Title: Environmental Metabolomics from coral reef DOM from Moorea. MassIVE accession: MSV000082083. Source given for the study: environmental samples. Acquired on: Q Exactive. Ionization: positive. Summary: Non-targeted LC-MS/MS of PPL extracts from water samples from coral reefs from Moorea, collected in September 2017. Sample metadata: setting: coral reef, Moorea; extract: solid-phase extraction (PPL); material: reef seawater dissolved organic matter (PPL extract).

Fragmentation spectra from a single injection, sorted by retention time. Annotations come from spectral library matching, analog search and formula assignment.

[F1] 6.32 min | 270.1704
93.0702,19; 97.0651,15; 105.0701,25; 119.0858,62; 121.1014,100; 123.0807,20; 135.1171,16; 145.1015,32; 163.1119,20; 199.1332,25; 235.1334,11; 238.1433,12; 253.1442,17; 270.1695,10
The ion is C14H24NO4+.
Peak formulas, by exact mass: 93.0702: C7H9+ loss of C7H15NO4; 97.0651: C6H9O+ loss of C8H15NO3; 105.0701: C8H9+ loss of C6H15NO4; 119.0858: C9H11+ loss of C5H13NO4; 121.1014: C9H13+ loss of C5H11NO4; 123.0807: C8H11O+ loss of C6H13NO3; 135.1171: C10H15+ loss of C4H9NO4; 145.1015: C11H13+ loss of C3H11NO4; 163.1119: C11H15O+ loss of C3H9NO3; 199.1332: C11H19O3+ loss of C3H5NO; 235.1334: C14H19O3+ loss of H2O + NH3; 238.1433: C13H20NO3+ loss of CH4O; 253.1442: C14H21O4+ loss of NH3; 270.1695: precursor

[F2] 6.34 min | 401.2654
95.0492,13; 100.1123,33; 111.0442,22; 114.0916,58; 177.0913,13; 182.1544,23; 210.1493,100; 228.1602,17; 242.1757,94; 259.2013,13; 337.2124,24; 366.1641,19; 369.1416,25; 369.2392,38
Ion C20H37N2O6+, likely [M+H]+ of C20H36N2O6; structure open. Class: Fatty Acyls.
Peak formulas, by exact mass: 95.0492: C6H7O+; 100.1123: C6H14N+; 111.0442: C6H7O2+; 114.0916: C6H12NO+; 177.0913: C11H13O2+; 182.1544: C11H20NO+; 210.1493: C12H20NO2+ loss of C8H17NO4; 228.1602: C12H22NO3+ loss of C8H15NO3; 242.1757: C13H24NO3+ loss of C7H13NO3; 259.2013: C13H27N2O3+ loss of C7H10O3; 337.2124: C18H29N2O4+ loss of C2H8O2; 369.2392: C19H33N2O5+ loss of CH4O

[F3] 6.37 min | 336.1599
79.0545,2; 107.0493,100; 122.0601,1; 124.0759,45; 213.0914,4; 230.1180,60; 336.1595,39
The ion is C21H22NO3+.
Peak formulas, by exact mass: 107.0493: C7H7O+; 124.0759: C7H10NO+; 230.1180: C14H16NO2+ loss of C7H6O; 336.1595: precursor

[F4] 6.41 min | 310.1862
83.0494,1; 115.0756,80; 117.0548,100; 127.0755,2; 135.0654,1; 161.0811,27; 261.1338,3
Ion formula probably C13H28NO7+.
Peak formulas, by exact mass: 115.0756: C6H11O2+ loss of C7H17NO5; 117.0548: C5H9O3+ loss of C8H19NO4; 161.0811: C7H13O4+ loss of C6H15NO3

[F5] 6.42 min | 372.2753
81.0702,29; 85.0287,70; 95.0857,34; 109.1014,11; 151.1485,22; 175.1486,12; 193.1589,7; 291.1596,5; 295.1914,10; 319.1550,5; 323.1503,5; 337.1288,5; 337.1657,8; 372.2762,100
Level 3: CAR 13:1;O | C20H37NO5 | [M+H]+.
Peak formulas, by exact mass: 81.0702: C6H9+; 85.0287: C4H5O2+; 95.0857: C7H11+; 109.1014: C8H13+; 151.1485: C11H19+; 175.1486: C13H19+ loss of C7H19NO5; 193.1589: C13H21O+ loss of C7H17NO4; 295.1914: C17H27O4+ loss of C3H11NO; 372.2762: precursor

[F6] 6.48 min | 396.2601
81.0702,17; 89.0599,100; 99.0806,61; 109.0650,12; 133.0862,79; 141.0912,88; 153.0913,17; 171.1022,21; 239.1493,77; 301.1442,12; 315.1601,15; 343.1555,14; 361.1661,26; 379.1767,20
Ion C18H38NO8+, likely [M+NH4]+ of C18H34O8; structure open.
Peak formulas, by exact mass: 81.0702: C6H9+; 89.0599: C4H9O2+; 99.0806: C6H11O+; 109.0650: C7H9O+; 133.0862: C6H13O3+; 141.0912: C8H13O2+; 153.0913: C9H13O2+; 171.1022: C9H15O3+; 239.1493: C10H23O6+ loss of C8H15NO2

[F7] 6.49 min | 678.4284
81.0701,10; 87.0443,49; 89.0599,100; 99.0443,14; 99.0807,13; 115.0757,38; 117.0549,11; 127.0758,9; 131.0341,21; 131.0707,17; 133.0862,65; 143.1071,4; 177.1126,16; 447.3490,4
Ion C30H64NO15+, likely [M+NH4]+ of C30H60O15; structure open.
Peak formulas, by exact mass: 81.0701: C6H9+; 87.0443: C4H7O2+; 89.0599: C4H9O2+; 99.0443: C5H7O2+; 99.0807: C6H11O+; 115.0757: C6H11O2+; 117.0549: C5H9O3+; 127.0758: C7H11O2+; 131.0341: C5H7O4+; 131.0707: C6H11O3+; 133.0862: C6H13O3+; 143.1071: C8H15O2+; 177.1126: C8H17O4+

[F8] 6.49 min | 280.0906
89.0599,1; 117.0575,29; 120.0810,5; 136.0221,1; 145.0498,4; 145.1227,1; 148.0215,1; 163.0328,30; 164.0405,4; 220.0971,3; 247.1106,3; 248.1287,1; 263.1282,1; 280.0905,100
Ion C16H14N3S+, likely [M+H]+ of C16H13N3S; structure open.
Peak formulas, by exact mass: 117.0575: C8H7N+•; 120.0810: C8H10N+ loss of C8H4N2S; 163.0328: C8H7N2S+ loss of C8H7N; 164.0405: C8H8N2S+•; 280.0905: precursor

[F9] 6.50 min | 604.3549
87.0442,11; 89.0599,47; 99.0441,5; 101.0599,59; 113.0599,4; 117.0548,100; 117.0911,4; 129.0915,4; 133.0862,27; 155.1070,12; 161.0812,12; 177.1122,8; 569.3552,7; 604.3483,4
Ion C26H54NO14+, likely [M+NH4]+ of C26H50O14; structure open.
Peak formulas, by exact mass: 87.0442: C4H7O2+; 89.0599: C4H9O2+; 99.0441: C5H7O2+; 101.0599: C5H9O2+; 117.0548: C5H9O3+; 129.0915: C7H13O2+; 133.0862: C6H13O3+; 155.1070: C9H15O2+; 161.0812: C7H13O4+; 177.1122: C8H17O4+; 604.3483: precursor
Ranked candidates for C26H50O14 [M+NH4]+: COC(=O)CCOCCOCCOCCOCCOCCOCCOCCOCCOCCOCCC(=O)OC, p=0.12; CCOC(=O)CCOCCOCCOCCOCCOCCOCCOCCOCCOCCOCC(=O)OC, p=0.09; COC(=O)COCCOCCOCCOCCOCCOCCOCCOCCOCCOCCOCC1CO1 (in silico), p=0.03; other, p=0.76

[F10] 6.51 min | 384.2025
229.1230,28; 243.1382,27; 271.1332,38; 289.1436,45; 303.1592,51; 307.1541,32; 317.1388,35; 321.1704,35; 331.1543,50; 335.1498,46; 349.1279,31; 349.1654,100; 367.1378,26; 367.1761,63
Ion C19H30NO7+, likely [M+NH4]+ of C19H26O7; structure open.
Peak formulas, by exact mass: 243.1382: C16H19O2+ loss of C3H11NO5; 271.1332: C17H19O3+ loss of C2H11NO4; 289.1436: C17H21O4+ loss of C2H9NO3; 303.1592: C18H23O4+ loss of CH7NO3; 307.1541: C17H23O5+ loss of C2H7NO2; 317.1388: C18H21O5+ loss of CH9NO2; 321.1704: C18H25O5+ loss of CH5NO2; 331.1543: C19H23O5+ loss of 2 H2O + NH3; 335.1498: C18H23O6+ loss of CH7NO; 349.1654: C19H25O6+ loss of H2O + NH3; 367.1761: C19H27O7+ loss of NH3

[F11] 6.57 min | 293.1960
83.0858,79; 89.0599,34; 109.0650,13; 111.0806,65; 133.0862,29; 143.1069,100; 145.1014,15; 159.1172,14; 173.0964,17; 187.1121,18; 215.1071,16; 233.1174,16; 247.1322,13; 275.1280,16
Ion C14H29O6+, likely [M+H]+ of C14H28O6; structure open.
Peak formulas, by exact mass: 83.0858: C6H11+; 89.0599: C4H9O2+; 109.0650: C7H9O+ loss of C7H20O5; 111.0806: C7H11O+ loss of C7H18O5; 133.0862: C6H13O3+ loss of C8H16O3; 143.1069: C8H15O2+ loss of C6H14O4; 145.1014: C11H13+ loss of C3H16O6; 159.1172: C12H15+ loss of C2H14O6
Ranked candidates for C14H28O6 [M+H]+: COC(=O)CCCCCCOCCOCCOCCO (in silico), p=0.10; other, p=0.90

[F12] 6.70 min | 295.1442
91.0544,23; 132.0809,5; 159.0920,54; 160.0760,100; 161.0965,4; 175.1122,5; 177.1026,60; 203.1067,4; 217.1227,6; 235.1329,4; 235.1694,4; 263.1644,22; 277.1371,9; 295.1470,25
Ion C18H19N2O2+, likely [M+H]+ of C18H18N2O2; structure open.
Peak formulas, by exact mass: 91.0544: C7H7+; 132.0809: C9H10N+ loss of C9H9NO2; 159.0920: C10H11N2+ loss of C8H8O2; 160.0760: C10H10NO+ loss of C8H9NO; 175.1122: C12H15O+ loss of C6H4N2O; 177.1026: C10H13N2O+ loss of C8H6O; 203.1067: C13H15O2+ loss of C5H4N2; 217.1227: C14H17O2+ loss of C4H2N2; 295.1470: precursor
Ranked candidates for C18H18N2O2 [M+H]+: O=C(Cc1ccccc1)NCCc1c[nH]c2ccc(O)cc12 (in silico), p=0.06; N-[2-(2-oxo-1,3-dihydroindol-3-yl)ethyl]-2-phenylacetamide, O=C(Cc1ccccc1)NCCC1C(=O)Nc2ccccc21, p=0.04; other, p=0.90

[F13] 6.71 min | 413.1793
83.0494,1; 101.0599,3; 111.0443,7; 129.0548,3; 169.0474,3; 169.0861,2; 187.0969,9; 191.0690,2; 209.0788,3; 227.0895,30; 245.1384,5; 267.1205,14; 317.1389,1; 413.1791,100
Ion C18H30NaO9+, likely [M+Na]+ of C18H30O9; structure open.
Peak formulas, by exact mass: 83.0494: C5H7O+; 101.0599: C5H9O2+; 111.0443: C6H7O2+; 129.0548: C6H9O3+; 169.0474: C6H10NaO4+; 169.0861: C9H13O3+; 187.0969: C9H15O4+; 191.0690: C9H12NaO3+; 209.0788: C9H14NaO4+; 227.0895: C9H16NaO5+ loss of C9H14O4; 245.1384: C12H21O5+ loss of C6H9NaO4; 267.1205: C12H20NaO5+ loss of C6H10O4; 413.1791: precursor

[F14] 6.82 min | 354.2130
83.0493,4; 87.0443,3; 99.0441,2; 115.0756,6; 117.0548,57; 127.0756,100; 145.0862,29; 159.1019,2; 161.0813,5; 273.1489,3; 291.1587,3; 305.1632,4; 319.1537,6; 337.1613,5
Ion C15H32NO8+, likely [M+NH4]+ of C15H28O8; structure open.
Peak formulas, by exact mass: 115.0756: C6H11O2+; 117.0548: C5H9O3+; 127.0756: C7H11O2+; 145.0862: C7H13O3+; 161.0813: C7H13O4+ loss of C8H19NO4

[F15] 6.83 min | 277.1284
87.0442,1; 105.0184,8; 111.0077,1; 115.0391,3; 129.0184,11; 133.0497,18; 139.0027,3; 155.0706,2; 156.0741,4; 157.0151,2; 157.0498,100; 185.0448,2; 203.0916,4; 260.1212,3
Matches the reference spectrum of Triethyl citrate. Formula C12H20O7, ion [M+H]+, structure CCOC(=O)CC(O)(CC(=O)OCC)C(=O)OCC.
Peak formulas, by exact mass: 105.0184: C3H5O4+ loss of C9H16O3; 115.0391: C5H7O3+ loss of C7H14O4; 129.0184: C5H5O4+ loss of C7H16O3; 133.0497: C5H9O4+ loss of C7H12O3; 157.0498: C7H9O4+ loss of C5H12O3; 203.0916: C9H15O5+ loss of C3H6O2

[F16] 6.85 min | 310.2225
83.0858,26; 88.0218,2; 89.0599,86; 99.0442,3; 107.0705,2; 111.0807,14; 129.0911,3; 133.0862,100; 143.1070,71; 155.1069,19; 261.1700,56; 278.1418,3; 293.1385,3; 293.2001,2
Ion C14H32NO6+, likely [M+NH4]+ of C14H28O6; structure open.
Peak formulas, by exact mass: 83.0858: C6H11+; 89.0599: C4H9O2+; 111.0807: C7H11O+ loss of C7H21NO5; 133.0862: C6H13O3+ loss of C8H19NO3; 143.1070: C8H15O2+ loss of C6H17NO4; 155.1069: C9H15O2+ loss of C5H17NO4; 261.1700: C13H25O5+ loss of CH7NO

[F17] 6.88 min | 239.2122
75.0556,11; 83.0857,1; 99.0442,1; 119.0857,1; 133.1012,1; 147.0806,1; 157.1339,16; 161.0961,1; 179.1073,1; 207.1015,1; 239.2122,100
Ion C14H27N2O+, likely [M+H]+ of C14H26N2O; structure open.
Peak formulas, by exact mass: 75.0556: C2H7N2O+ loss of C12H20; 83.0857: C6H11+ loss of C8H16N2O; 157.1339: C8H17N2O+ loss of C6H10; 239.2122: precursor

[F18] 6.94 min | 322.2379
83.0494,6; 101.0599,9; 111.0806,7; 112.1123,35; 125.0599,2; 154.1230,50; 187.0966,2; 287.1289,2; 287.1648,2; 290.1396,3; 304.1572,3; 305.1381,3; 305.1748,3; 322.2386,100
The ion is C19H32NO3+.
Peak formulas, by exact mass: 83.0494: C5H7O+; 101.0599: C5H9O2+; 111.0806: C7H11O+; 112.1123: C7H14N+; 125.0599: C7H9O2+ loss of C12H23NO; 154.1230: C9H16NO+ loss of C10H16O2; 322.2386: precursor

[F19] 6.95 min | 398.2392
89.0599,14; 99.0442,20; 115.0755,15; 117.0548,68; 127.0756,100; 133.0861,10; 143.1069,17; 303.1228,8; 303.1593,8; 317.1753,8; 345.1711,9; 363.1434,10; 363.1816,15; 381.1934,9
Ion C17H36NO9+, likely [M+NH4]+ of C17H32O9; structure open.
Peak formulas, by exact mass: 89.0599: C4H9O2+; 99.0442: C5H7O2+; 115.0755: C6H11O2+; 117.0548: C5H9O3+; 127.0756: C7H11O2+; 133.0861: C6H13O3+; 143.1069: C8H15O2+

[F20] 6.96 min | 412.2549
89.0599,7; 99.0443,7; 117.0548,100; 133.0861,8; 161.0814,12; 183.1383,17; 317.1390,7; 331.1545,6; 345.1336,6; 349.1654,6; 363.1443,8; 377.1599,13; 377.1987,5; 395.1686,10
Ion C18H38NO9+, likely [M+NH4]+ of C18H34O9; structure open.
Peak formulas, by exact mass: 89.0599: C4H9O2+; 99.0443: C5H7O2+; 117.0548: C5H9O3+; 133.0861: C6H13O3+; 161.0814: C7H13O4+; 183.1383: C11H19O2+

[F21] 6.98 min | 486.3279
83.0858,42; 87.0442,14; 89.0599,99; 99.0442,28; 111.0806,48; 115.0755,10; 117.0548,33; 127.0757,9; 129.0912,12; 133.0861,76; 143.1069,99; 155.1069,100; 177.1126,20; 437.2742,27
Ion C22H48NO10+, likely [M+NH4]+ of C22H44O10; structure open.
Peak formulas, by exact mass: 83.0858: C6H11+; 87.0442: C4H7O2+; 89.0599: C4H9O2+; 99.0442: C5H7O2+; 111.0806: C7H11O+; 115.0755: C6H11O2+; 117.0548: C5H9O3+; 127.0757: C7H11O2+; 129.0912: C7H13O2+; 133.0861: C6H13O3+; 143.1069: C8H15O2+; 155.1069: C9H15O2+; 177.1126: C8H17O4+; 437.2742: C21H41O9+ loss of CH7NO

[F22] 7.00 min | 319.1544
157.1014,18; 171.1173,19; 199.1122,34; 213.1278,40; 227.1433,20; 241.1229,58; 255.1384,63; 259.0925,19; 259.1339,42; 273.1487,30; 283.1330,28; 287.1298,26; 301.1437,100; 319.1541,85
The ion is C18H23O5+.
Peak formulas, by exact mass: 157.1014: C12H13+ loss of C6H10O5; 171.1173: C13H15+ loss of C5H8O5; 199.1122: C14H15O+ loss of C4H8O4; 213.1278: C15H17O+ loss of C3H6O4; 227.1433: C16H19O+ loss of C2H4O4; 241.1229: C16H17O2+ loss of C2H6O3; 255.1384: C17H19O2+ loss of CH2O2 + H2O; 259.1339: C16H19O3+ loss of C2H4O2; 273.1487: C17H21O3+ loss of CH2O2; 283.1330: C18H19O3+ loss of 2 H2O; 301.1437: C18H21O4+ loss of H2O; 319.1541: precursor

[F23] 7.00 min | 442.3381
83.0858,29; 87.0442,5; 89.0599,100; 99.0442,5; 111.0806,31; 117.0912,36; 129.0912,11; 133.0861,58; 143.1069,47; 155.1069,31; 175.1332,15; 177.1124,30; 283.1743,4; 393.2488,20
Ion C21H48NO8+, likely [M+NH4]+ of C21H44O8; structure open.
Peak formulas, by exact mass: 83.0858: C6H11+; 87.0442: C4H7O2+; 89.0599: C4H9O2+; 99.0442: C5H7O2+; 111.0806: C7H11O+; 117.0912: C6H13O2+; 129.0912: C7H13O2+; 133.0861: C6H13O3+; 143.1069: C8H15O2+; 155.1069: C9H15O2+; 175.1332: C9H19O3+; 177.1124: C8H17O4+

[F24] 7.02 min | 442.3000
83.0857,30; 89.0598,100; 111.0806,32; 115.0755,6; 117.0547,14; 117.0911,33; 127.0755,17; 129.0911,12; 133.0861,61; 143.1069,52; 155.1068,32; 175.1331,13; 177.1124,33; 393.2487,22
Ion C20H44NO9+, likely [M+NH4]+ of C20H40O9; structure open.
Peak formulas, by exact mass: 83.0857: C6H11+; 89.0598: C4H9O2+; 111.0806: C7H11O+; 115.0755: C6H11O2+; 117.0547: C5H9O3+; 117.0911: C6H13O2+; 127.0755: C7H11O2+; 129.0911: C7H13O2+; 133.0861: C6H13O3+; 143.1069: C8H15O2+; 155.1068: C9H15O2+; 175.1331: C9H19O3+; 177.1124: C8H17O4+; 393.2487: C19H37O8+ loss of CH7NO

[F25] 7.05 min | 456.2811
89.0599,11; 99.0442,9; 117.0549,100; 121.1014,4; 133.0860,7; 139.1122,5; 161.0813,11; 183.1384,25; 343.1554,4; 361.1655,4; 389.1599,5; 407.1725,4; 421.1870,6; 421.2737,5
Ion C20H42NO10+, likely [M+NH4]+ of C20H38O10; structure open.
Peak formulas, by exact mass: 89.0599: C4H9O2+; 99.0442: C5H7O2+; 117.0549: C5H9O3+; 133.0860: C6H13O3+; 139.1122: C9H15O+; 161.0813: C7H13O4+; 183.1384: C11H19O2+

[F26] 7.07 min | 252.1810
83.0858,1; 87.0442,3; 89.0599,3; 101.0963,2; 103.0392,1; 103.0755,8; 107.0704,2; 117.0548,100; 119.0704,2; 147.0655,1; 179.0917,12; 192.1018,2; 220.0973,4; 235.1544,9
The ion is C11H26NO5+. Class: Carboxylic acids and derivatives.
Peak formulas, by exact mass: 103.0755: C5H11O2+ loss of C6H15NO3; 117.0548: C5H9O3+ loss of C6H17NO2; 179.0917: C7H15O5+ loss of C4H11N; 235.1544: C11H23O5+ loss of NH3

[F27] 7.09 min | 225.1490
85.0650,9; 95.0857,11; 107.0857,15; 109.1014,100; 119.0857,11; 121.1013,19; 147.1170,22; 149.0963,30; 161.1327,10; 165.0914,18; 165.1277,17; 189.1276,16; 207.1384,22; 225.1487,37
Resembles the [M+H]+ spectrum of 7-methylidene-10-oxo-4-propan-2-ylundec-5-enoic acid (C=C(C=CC(CCC(=O)O)C(C)C)CCC(C)=O, m/z 253.1798); the precursor differs by -C2H4. So [M+H]+ of C13H20O3. Treat the relationship as a lead only.
Peak formulas, by exact mass: 85.0650: C5H9O+ loss of C8H12O2; 95.0857: C7H11+ loss of C6H10O3; 107.0857: C8H11+ loss of C5H10O3; 109.1014: C8H13+ loss of C5H8O3; 119.0857: C9H11+ loss of C4H10O3; 121.1013: C9H13+ loss of C4H8O3; 147.1170: C11H15+ loss of C2H6O3; 149.0963: C10H13O+ loss of C3H8O2; 161.1327: C12H17+ loss of CH2O2 + H2O; 165.0914: C10H13O2+ loss of C3H8O; 165.1277: C11H17O+ loss of C2H4O2; 189.1276: C13H17O+ loss of 2 H2O; 207.1384: C13H19O2+ loss of H2O; 225.1487: precursor

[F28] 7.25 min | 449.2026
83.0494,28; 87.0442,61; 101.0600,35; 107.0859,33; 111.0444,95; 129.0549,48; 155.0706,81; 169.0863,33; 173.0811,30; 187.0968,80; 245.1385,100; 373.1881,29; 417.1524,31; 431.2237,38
Ion C20H33O11+, likely [M+H]+ of C20H32O11; structure open.
Peak formulas, by exact mass: 83.0494: C5H7O+; 87.0442: C4H7O2+; 101.0600: C5H9O2+; 107.0859: C8H11+; 111.0444: C6H7O2+; 129.0549: C6H9O3+; 155.0706: C8H11O3+; 169.0863: C9H13O3+; 173.0811: C8H13O4+; 187.0968: C9H15O4+; 245.1385: C12H21O5+
Ranked candidates for C20H32O11 [M+H]+: CC(O)CC(=O)OC(C)CC(=O)OC(C)CC(=O)OC(C)CC(=O)OC(C)CC(=O)O, p=0.27; other, p=0.73

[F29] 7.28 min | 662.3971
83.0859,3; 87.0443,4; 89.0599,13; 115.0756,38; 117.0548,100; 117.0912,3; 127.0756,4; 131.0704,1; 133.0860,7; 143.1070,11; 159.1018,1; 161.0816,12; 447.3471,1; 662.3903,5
Ion C29H60NO15+, likely [M+NH4]+ of C29H56O15; structure open.
Peak formulas, by exact mass: 87.0443: C4H7O2+; 89.0599: C4H9O2+; 115.0756: C6H11O2+; 117.0548: C5H9O3+; 133.0860: C6H13O3+; 143.1070: C8H15O2+; 161.0816: C7H13O4+; 662.3903: precursor
Ranked candidates for C29H56O15 [M+NH4]+: C=COCCOCCOCCOCCOCCOCCOCCOCCOCCOCCOCCOCCOCC(=O)OC, p=0.37; C=COCCOCCOCCOCCOCCOCCOCCOCCOCCOCCOCCOCCOCCC(=O)O, p=0.12; other, p=0.51

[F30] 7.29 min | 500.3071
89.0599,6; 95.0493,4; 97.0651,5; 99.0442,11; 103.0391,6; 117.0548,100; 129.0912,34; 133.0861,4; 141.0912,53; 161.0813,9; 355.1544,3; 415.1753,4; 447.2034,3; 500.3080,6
Ion C22H46NO11+, likely [M+NH4]+ of C22H42O11; structure open. Class: Carboxylic acids and derivatives.
Peak formulas, by exact mass: 89.0599: C4H9O2+; 95.0493: C6H7O+; 97.0651: C6H9O+; 99.0442: C5H7O2+; 103.0391: C4H7O3+; 117.0548: C5H9O3+; 129.0912: C7H13O2+; 133.0861: C6H13O3+; 141.0912: C8H13O2+; 161.0813: C7H13O4+; 500.3080: precursor
